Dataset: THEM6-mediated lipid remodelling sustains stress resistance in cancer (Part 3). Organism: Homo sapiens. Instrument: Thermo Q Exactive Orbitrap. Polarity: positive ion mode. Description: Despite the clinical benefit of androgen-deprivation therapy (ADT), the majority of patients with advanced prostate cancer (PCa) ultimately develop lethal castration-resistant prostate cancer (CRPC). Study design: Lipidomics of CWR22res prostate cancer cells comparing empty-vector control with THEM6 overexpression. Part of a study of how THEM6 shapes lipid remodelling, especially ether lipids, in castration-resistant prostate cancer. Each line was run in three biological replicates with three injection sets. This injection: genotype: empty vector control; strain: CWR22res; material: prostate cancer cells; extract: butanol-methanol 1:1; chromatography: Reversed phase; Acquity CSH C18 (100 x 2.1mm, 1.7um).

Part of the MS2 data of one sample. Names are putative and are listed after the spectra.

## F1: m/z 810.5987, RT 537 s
184.0728 [1000] "C5H15NO4P+"; 810.6008 [38] "C46H85NO8P+ (precursor)"; 650.6490 [24]; 151.0893 [22]; 95.1334 [21]
## F2: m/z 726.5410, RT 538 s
585.5250 [1000] "C39H69O3+"; 57.0700 [224] "C4H9+"; 71.0855 [161] "C5H11+"; 200.7764 [158]; 57.0337 [149] "C3H5O+"; 154.0913 [137]
## F3: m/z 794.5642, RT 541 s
184.0729 [1000] "C5H15NO4P+"; 653.5394 [126]; 609.5660 [50]; 607.5563 [38]

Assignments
F1 (810.5987): Lipid: PC 38:4 (C46H84NO8P, [M+H]+). Sum composition; the individual chains are not resolved.
F2 (726.5410): Composition C41H77NO7P+; not identified further. Class: Glycerophospholipids.
F3 (794.5642): Composition C45H81NO8P+; not identified further. Class: Glycerophospholipids. (p = 0.99)
